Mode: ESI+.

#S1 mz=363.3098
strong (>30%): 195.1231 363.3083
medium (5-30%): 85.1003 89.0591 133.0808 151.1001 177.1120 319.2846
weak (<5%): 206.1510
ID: Peaks explained: 319.2846 C18H39O4+, 195.1231 C8H19O5+. [M+H]+ of C20H42O5. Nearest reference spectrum 3,6,9,12-Tetraoxatetracosan-1-ol, CCCCCCCCCCCCOCCOCCOCCOCCO; the fit is partial, so an isomer is as likely. The spectrum does not place double bonds or branches. RT 6.7 min.

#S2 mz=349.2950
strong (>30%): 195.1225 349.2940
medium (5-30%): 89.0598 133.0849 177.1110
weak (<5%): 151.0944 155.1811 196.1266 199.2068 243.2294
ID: Fragment formulas: 199.2068 C13H27O+, 195.1225 C8H19O5+. Likely formula C19H40O5 ([M+H]+, ion C19H41O5+). RT 5.5 min.
Chance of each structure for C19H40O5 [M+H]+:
2-[2-[2-(2-undecoxyethoxy)ethoxy]ethoxy]ethanol, CCCCCCCCCCCOCCOCCOCCOCCO 7%
2-[2-[2-(2-undecan-2-yloxyethoxy)ethoxy]ethoxy]ethanol, CCCCCCCCCC(C)OCCOCCOCCOCCO 6%
none of these 87%

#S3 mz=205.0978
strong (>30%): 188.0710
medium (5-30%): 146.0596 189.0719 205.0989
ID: Peaks explained: 188.0710 C11H10NO2+, 146.0596 C9H8NO+. The ion is C11H13N2O2+. Likely class: Indoles and derivatives. RT 1.4 min.

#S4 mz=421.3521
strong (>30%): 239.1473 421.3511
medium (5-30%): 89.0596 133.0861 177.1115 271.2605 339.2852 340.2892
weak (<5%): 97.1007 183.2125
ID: Likely formula C23H48O6 ([M+H]+, ion C23H49O6+). RT 7.0 min.
Chance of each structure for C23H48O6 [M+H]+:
2-[2-[2-[2-(2-tridecoxyethoxy)ethoxy]ethoxy]ethoxy]ethanol, CCCCCCCCCCCCCOCCOCCOCCOCCOCCO 10%
CC(C)CCCCCCCCCCOCCOCCOCCOCCOCCO 4%
none of these 86%

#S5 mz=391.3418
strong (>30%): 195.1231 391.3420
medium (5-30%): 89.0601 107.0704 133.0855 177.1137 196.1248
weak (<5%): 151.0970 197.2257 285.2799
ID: Assigned ions: 285.2799 C18H37O2+, 197.2257 C14H29+, 195.1231 C8H19O5+, 151.0970 C6H15O4+, 107.0704 C4H11O3+. Likely formula C22H46O5 ([M+H]+, ion C22H47O5+). RT 7.4 min.
Chance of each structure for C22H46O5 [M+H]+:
2-[2-[2-(2-tetradecoxyethoxy)ethoxy]ethoxy]ethanol, CCCCCCCCCCCCCCOCCOCCOCCOCCO 48%
none of these 52%

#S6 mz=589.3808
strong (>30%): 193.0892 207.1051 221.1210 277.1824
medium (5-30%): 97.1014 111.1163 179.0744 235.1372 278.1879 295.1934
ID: Peaks explained: 295.1934 C14H31O4S+, 277.1824 C14H29O3S+, 221.1210 C10H21O3S+, 207.1051 C9H19O3S+, 193.0892 C8H17O3S+, 179.0744 C7H15O3S+. The ion is C28H61O8S2+. RT 4.6 min.

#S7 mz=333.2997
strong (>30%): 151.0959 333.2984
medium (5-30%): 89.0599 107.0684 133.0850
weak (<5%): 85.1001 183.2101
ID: Assigned ions: 183.2101 C13H27+, 151.0959 C6H15O4+. Likely formula C19H40O4 ([M+H]+, ion C19H41O4+). RT 7.1 min.
Chance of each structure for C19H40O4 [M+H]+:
2-[2-(2-tridecoxyethoxy)ethoxy]ethanol, CCCCCCCCCCCCCOCCOCCOCCO 48%
2-[2-[2-(11-methyldodecoxy)ethoxy]ethoxy]ethanol, CC(C)CCCCCCCCCCOCCOCCOCCO 8%
none of these 44%

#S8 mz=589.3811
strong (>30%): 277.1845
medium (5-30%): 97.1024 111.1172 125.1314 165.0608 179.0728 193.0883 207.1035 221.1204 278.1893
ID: Fragment formulas: 277.1845 C14H29O3S+, 207.1035 C9H19O3S+. The ion is C28H61O8S2+. RT 4.5 min.

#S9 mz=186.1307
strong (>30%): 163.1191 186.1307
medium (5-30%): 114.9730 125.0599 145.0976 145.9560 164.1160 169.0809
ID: Unknown. RT 3.5 min.

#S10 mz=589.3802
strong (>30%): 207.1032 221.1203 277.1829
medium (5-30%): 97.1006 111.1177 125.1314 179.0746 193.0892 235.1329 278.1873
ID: Assigned ions: 277.1829 C14H29O3S+, 221.1203 C10H21O3S+, 207.1032 C9H19O3S+, 193.0892 C8H17O3S+, 179.0746 C7H15O3S+, 111.1177 C8H15+. The ion is C28H61O8S2+. RT 4.5 min.

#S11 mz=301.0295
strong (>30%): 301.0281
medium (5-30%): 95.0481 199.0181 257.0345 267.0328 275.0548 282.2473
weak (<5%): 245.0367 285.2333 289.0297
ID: Unassigned. RT 2.9 min.

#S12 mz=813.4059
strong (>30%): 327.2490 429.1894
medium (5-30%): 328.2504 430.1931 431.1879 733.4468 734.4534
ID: No confident match or formula. RT 5.4 min.

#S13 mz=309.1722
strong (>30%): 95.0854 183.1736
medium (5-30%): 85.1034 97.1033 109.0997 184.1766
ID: Likely formula C14H28O5S ([M+H]+, ion C14H29O5S+). RT 4.9 min.
Chance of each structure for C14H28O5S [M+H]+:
2-dodecanoyloxyethanesulfonic acid, CCCCCCCCCCCC(=O)OCCS(=O)(=O)O 43%
none of these 57%

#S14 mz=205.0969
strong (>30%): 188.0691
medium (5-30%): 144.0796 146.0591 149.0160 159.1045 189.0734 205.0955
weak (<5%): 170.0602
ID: Peaks explained: 188.0691 C11H10NO2+, 170.0602 C11H8NO+, 146.0591 C9H8NO+, 144.0796 C10H10N+. The ion is C11H13N2O2+. Likely class: Indoles and derivatives. RT 1.5 min.

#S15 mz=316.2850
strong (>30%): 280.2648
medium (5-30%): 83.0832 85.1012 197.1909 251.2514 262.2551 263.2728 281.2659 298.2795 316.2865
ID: Peaks explained: 280.2648 C18H34NO+, 197.1909 C13H25O+. The ion is C18H38NO3+. RT 5.1 min.

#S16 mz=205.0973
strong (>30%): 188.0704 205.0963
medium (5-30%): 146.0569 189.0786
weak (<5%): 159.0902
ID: Assigned ions: 188.0704 C11H10NO2+, 159.0902 C10H11N2+. The ion is C11H13N2O2+. RT 1.5 min.

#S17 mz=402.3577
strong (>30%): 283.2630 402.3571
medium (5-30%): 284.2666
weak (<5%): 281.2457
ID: The ion is C23H48NO4+. RT 6.3 min.

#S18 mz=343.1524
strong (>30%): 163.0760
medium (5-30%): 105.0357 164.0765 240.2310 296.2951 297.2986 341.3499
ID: [M+H]+ of C20H22O5: Di(propylene glycol) dibenzoate, CC(COCC(C)OC(=O)c1ccccc1)OC(=O)c1ccccc1, or an isomer much like it. RT 6.1 min.
Chance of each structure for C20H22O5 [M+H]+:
Di(propylene glycol) dibenzoate, CC(COCC(C)OC(=O)c1ccccc1)OC(=O)c1ccccc1 44%
2-(2-benzoyloxypropoxy)propyl benzoate, CC(COC(=O)c1ccccc1)OCC(C)OC(=O)c1ccccc1 17%
2-(1-benzoyloxypropan-2-yloxy)propyl benzoate, CC(COC(=O)c1ccccc1)OC(C)COC(=O)c1ccccc1 10%
3-(3-benzoyloxypropoxy)propyl benzoate, O=C(OCCCOCCCOC(=O)c1ccccc1)c1ccccc1 7%
none of these 22%

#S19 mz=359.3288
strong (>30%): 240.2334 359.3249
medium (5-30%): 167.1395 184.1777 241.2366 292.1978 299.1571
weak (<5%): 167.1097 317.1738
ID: No confident match or formula. RT 4.8 min.

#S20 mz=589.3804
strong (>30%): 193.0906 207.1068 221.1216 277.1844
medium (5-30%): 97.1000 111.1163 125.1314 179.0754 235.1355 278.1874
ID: Peaks explained: 277.1844 C14H29O3S+, 221.1216 C10H21O3S+, 193.0906 C8H17O3S+, 111.1163 C8H15+. The ion is C28H61O8S2+. RT 4.6 min.

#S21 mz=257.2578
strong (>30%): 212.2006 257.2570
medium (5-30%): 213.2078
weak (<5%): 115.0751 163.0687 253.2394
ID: Likely formula C15H32N2O ([M+H]+, ion C15H33N2O+). RT 4.3 min.
Chance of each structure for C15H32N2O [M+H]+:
N-[3-(dimethylamino)propyl]decanamide, CCCCCCCCCC(=O)NCCCN(C)C 25%
N-[2-(dimethylamino)ethyl]undecanamide, CCCCCCCCCCC(=O)NCCN(C)C 7%
none of these 68%

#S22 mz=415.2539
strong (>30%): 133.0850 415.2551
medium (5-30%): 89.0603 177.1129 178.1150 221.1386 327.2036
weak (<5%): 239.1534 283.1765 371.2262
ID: Fragment formulas: 221.1386 C10H21O5+, 177.1129 C8H17O4+, 133.0850 C6H13O3+, 89.0603 C4H9O2+. [M+H]+ of C18H38O10. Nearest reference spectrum Nonaethylene glycol, O(CCOCCO)CCOCCOCCOCCOCCOCCOCCO; the fit is partial, so an isomer is as likely. RT 2.6 min.

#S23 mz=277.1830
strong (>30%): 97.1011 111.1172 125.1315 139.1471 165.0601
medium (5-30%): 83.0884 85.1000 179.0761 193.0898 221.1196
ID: Peaks explained: 193.0898 C8H17O3S+, 139.1471 C10H19+, 125.1315 C9H17+, 111.1172 C8H15+, 97.1011 C7H13+, 85.1000 C6H13+. The ion is C14H29O3S+. RT 4.6 min.

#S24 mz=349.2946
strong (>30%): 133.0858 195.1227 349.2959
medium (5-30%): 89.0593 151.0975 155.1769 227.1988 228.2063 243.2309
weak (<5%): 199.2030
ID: Peaks explained: 243.2309 C15H31O2+, 195.1227 C8H19O5+, 151.0975 C6H15O4+. Likely formula C19H40O5 ([M+H]+, ion C19H41O5+). RT 6.3 min.
Chance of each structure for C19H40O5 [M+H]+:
2-[2-[2-(2-undecoxyethoxy)ethoxy]ethoxy]ethanol, CCCCCCCCCCCOCCOCCOCCOCCO 7%
2-[2-[2-(2-undecan-2-yloxyethoxy)ethoxy]ethoxy]ethanol, CCCCCCCCCC(C)OCCOCCOCCOCCO 6%
none of these 87%

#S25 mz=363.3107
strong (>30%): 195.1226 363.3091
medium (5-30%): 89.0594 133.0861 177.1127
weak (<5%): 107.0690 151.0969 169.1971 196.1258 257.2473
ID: Peaks explained: 257.2473 C16H33O2+, 195.1226 C8H19O5+, 151.0969 C6H15O4+. [M+H]+ of C20H42O5. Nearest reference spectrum 3,6,9,12-Tetraoxatetracosan-1-ol, CCCCCCCCCCCCOCCOCCOCCOCCO; the fit is partial, so an isomer is as likely. Chain, branch and double-bond positions are not determined. RT 6.7 min.

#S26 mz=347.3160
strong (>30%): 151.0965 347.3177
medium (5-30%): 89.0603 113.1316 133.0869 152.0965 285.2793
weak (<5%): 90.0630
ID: Peaks explained: 285.2793 C18H37O2+, 151.0965 C6H15O4+, 113.1316 C8H17+. The ion is C20H43O4+. RT 7.4 min.

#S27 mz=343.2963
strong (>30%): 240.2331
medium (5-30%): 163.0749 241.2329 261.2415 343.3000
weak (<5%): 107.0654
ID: Fragment formulas: 240.2331 C15H30NO+, 163.0749 C10H11O2+. The ion is C19H39N2O3+. RT 5.1 min.

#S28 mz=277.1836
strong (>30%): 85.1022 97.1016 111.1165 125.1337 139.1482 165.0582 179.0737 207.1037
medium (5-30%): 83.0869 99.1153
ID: Peaks explained: 165.0582 C6H13O3S+, 111.1165 C8H15+, 97.1016 C7H13+, 85.1022 C6H13+. The ion is C14H29O3S+. RT 4.6 min.

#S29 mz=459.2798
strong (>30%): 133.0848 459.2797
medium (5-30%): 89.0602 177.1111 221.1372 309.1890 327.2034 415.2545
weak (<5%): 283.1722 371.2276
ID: Main product ions: 177.1111 C8H17O4+, 133.0848 C6H13O3+. C20H42O11, [M+H]+: decaethylene glycol or an isomer (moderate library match). OCCOCCOCCOCCOCCOCCOCCOCCOCCOCCO. RT 2.6 min.

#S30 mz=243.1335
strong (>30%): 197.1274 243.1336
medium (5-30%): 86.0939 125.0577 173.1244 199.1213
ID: Likely formula C11H18N2O4 ([M+H]+, ion C11H19N2O4+). RT 2.3 min.
Chance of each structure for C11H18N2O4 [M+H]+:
Pyroglutamylleucine, CC(C)CC(NC(=O)C1CCC(=O)N1)C(=O)O 43%
PyroglutamylIsoleucine, CCC(C)C(NC(=O)C1CCC(=O)N1)C(=O)O 28%
none of these 29%

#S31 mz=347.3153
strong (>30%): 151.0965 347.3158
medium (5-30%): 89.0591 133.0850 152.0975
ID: The ion is C20H43O4+. Likely class: Organooxygen compounds. RT 6.6 min.

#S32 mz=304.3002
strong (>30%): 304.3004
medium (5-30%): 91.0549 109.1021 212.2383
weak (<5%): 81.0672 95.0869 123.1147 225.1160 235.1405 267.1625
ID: Peaks explained: 212.2383 C14H30N+, 109.1021 C8H13+, 91.0549 C7H7+. The ion is C21H38N+. RT 6.0 min.

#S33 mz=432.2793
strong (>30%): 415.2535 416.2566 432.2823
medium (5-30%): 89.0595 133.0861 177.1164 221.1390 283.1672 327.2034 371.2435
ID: The ion is C18H42NO10+. Another ion of the same compound would help confirm this. RT 2.5 min.

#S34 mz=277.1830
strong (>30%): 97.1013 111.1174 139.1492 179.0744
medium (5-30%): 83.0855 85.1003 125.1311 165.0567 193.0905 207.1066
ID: Main product ions: 179.0744 C7H15O3S+, 139.1492 C10H19+, 111.1174 C8H15+, 97.1013 C7H13+. The ion is C14H29O3S+. RT 4.6 min.

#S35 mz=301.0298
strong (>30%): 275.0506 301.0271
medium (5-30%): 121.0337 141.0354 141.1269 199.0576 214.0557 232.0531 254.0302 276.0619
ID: Not annotated. RT 3.0 min.

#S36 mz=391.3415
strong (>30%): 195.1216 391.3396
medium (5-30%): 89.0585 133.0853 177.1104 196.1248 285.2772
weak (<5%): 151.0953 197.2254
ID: Fragment formulas: 285.2772 C18H37O2+, 195.1216 C8H19O5+. Likely formula C22H46O5 ([M+H]+, ion C22H47O5+). RT 7.4 min.
Chance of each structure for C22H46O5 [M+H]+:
2-[2-[2-(2-tetradecoxyethoxy)ethoxy]ethoxy]ethanol, CCCCCCCCCCCCCCOCCOCCOCCOCCO 48%
none of these 52%

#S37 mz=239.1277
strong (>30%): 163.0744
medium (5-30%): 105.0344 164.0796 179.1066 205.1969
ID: Main product ions: 179.1066 C11H15O2+, 163.0744 C10H11O2+, 105.0344 C7H5O+. Likely formula C13H18O4 ([M+H]+, ion C13H19O4+). Likely class: Benzene and substituted derivatives. RT 4.1 min.
Chance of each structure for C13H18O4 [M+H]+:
1-(2-hydroxypropoxy)propan-2-yl benzoate, CC(O)COCC(C)OC(=O)c1ccccc1 30%
3-(3-hydroxypropoxy)propyl benzoate, O=C(OCCCOCCCO)c1ccccc1 12%
2-(2-hydroxypropoxy)propyl benzoate, CC(O)COC(C)COC(=O)c1ccccc1 6%
1-(1-hydroxypropan-2-yloxy)propan-2-yl benzoate, CC(CO)OCC(C)OC(=O)c1ccccc1 6%
2-(1-hydroxypropan-2-yloxy)propyl benzoate, CC(CO)OC(C)COC(=O)c1ccccc1 3%
none of these 43%

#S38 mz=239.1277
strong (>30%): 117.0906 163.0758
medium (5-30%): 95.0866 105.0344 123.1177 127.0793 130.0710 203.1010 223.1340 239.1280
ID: Fragments: 163.0758 C10H11O2+, 117.0906 C6H13O2+. Likely formula C13H18O4 ([M+H]+, ion C13H19O4+). RT 4.1 min.
Chance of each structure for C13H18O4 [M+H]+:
1-(2-hydroxypropoxy)propan-2-yl benzoate, CC(O)COCC(C)OC(=O)c1ccccc1 30%
3-(3-hydroxypropoxy)propyl benzoate, O=C(OCCCOCCCO)c1ccccc1 12%
2-(2-hydroxypropoxy)propyl benzoate, CC(O)COC(C)COC(=O)c1ccccc1 6%
1-(1-hydroxypropan-2-yloxy)propan-2-yl benzoate, CC(CO)OCC(C)OC(=O)c1ccccc1 6%
2-(1-hydroxypropan-2-yloxy)propyl benzoate, CC(CO)OC(C)COC(=O)c1ccccc1 3%
none of these 43%

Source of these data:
Organism: Homo sapiens
Instrument: maXis
Preparation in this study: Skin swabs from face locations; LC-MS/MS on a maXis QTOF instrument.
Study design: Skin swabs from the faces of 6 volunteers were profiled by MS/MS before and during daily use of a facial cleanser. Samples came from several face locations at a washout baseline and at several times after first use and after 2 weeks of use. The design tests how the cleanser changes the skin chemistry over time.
Material: facial skin swab
Treatment: Colgate facial cleanser
Time: day 14, 0 hours after use
Dataset: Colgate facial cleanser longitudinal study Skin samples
